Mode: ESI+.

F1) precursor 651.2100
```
	55.055[9] (C4H7+)
	56.050[31] (C3H6N+)
	70.065[39] (C4H8N+)
	72.081[50] (C4H10N+)
	74.060[7] (C3H8NO+)
	84.044[35] (C4H6NO+)
	84.081[21] (C5H10N+)
	86.097[100] (C5H12N+)
	101.071[11] (C4H9N2O+)
	102.055[7] (C4H8NO2+)
	110.071[28] (C5H8N3+)
	120.081[52] (C8H10N+)
	129.102[29] (C6H13N2O+)
	136.076[21] (C8H10NO+)
```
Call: C25H40N4O12PS+ fits the precursor and fragments; [M+H]+ of C25H39N4O12PS. Structure not assigned. It comes off at 5.6 min.

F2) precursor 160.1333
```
	55.055[11] (C4H7+)
	60.081[30] (C3H10N+)
	70.065[17] (C4H8N+ (C4H10O2 lost))
	71.069[2]
	83.049[6] (C5H7O+ (C3H11NO lost))
	101.060[49] (C5H9O2+ (C3H9N lost))
	113.071[12]
	114.055[3]
	114.074[2]
	114.091[2] (C6H12NO+ (C2H6O lost))
	133.035[3]
	160.133[100] (C8H18NO2+ precursor)
```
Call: Composition C8H18NO2+; not identified further. Confidence 1.00. It comes off at 0.3 min.

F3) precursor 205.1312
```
	120.081[5] (C8H10N+ (C2H8NNaO lost))
	146.060[10]
	178.120[73] (C9H17NNaO+ (HCN lost))
	188.071[7]
	205.132[100] (C10H18N2NaO+ precursor)
```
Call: Composition C10H18N2NaO+; not identified further. Confidence 0.94. It comes off at 3.2 min.

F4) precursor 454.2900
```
	57.070[16]
	71.086[17] (C5H11+)
	81.070[5] (C6H9+)
	85.101[15] (C6H13+)
	95.086[12] (C7H11+)
	104.107[4]
	109.101[5] (C8H13+)
	313.273[100] (C19H37O3+)
	314.278[5]
```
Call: Level 3: C21H44NO7P | [M+H]+ | LPE 16:0 or isomer. It comes off at 6.0 min.

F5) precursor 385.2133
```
	70.065[9] (C4H8N+)
	72.081[63] (C4H10N+)
	84.081[7] (C5H10N+)
	86.097[22] (C5H12N+)
	107.049[30] (C7H7O+)
	120.081[35] (C8H10N+)
	121.084[5]
	129.102[7] (C6H13N2O+)
	149.060[10] (C9H9O2+)
	219.150[5] (C13H19N2O+)
	220.133[100] (C13H18NO2+)
	221.137[5]
	237.160[72] (C13H21N2O2+)
	385.216[30] (C22H29N2O4+ precursor)
```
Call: Composition C22H29N2O4+; not identified further. Confidence 0.98. It comes off at 3.1 min.

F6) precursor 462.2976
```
	67.055[10] (C5H7+)
	81.070[35] (C6H9+)
	84.081[10] (C5H10N+)
	95.086[36] (C7H11+)
	107.086[12] (C8H11+)
	109.101[12] (C8H13+)
	121.102[12] (C9H13+)
	126.022[48]
	199.148[10] (C15H19+)
	290.285[84] (C20H36N+)
	308.295[100] (C20H38NO+)
	337.252[35] (C17H38O4P+)
	444.288[48] (C23H43NO5P+ (H2O lost))
	462.296[40] (C23H45NO6P+ precursor)
```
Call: Ion formula probably C23H45NO6P+. Class: Glycerophospholipids. Confidence 0.69. It comes off at 6.1 min.

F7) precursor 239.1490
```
	89.060[100] (C4H9O2+)
	133.086[38] (C6H13O3+)
	192.911[19]
	210.922[13]
	229.905[4]
```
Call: Composition C10H23O6+; not identified further. May be an in-source fragment. Confidence 1.00. It comes off at 7.3 min.

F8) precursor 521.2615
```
	70.065[100] (C4H8N+)
	72.081[9] (C4H10N+)
	84.081[10] (C5H10N+)
	86.097[60] (C5H12N+)
	113.071[11] (C5H9N2O+)
	129.102[15] (C6H13N2O+)
	130.086[9] (C6H12NO2+)
	136.076[38] (C8H10NO+)
	183.150[41] (C10H19N2O+)
	211.145[19] (C11H19N2O2+)
	233.129[17] (C13H17N2O2+)
	261.123[19] (C14H17N2O3+)
	358.198[19] (C16H28N3O6+)
	521.264[34] (C25H37N4O8+ precursor)
```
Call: Likely formula C25H36N4O8 ([M+H]+, ion C25H37N4O8+). Confidence 0.91. It comes off at 2.3 min.
Possible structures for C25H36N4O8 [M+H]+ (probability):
0.15 CCC(C)C(NC(=O)C1CCCN1C(=O)C(N)Cc1ccc(O)cc1)C(=O)NC(CCC(=O)O)C(=O)O (in silico)
0.05 CC(C)CC(NC(=O)C1CCCN1C(=O)C(N)Cc1ccc(O)cc1)C(=O)NC(CCC(=O)O)C(=O)O (in silico)
0.80 other

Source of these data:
Organism or sample type: Mus musculus
Mass spectrometer: Q Exactive
This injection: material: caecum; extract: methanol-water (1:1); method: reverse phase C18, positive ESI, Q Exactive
Dataset: ABX 3D Mouse Plates 1-16
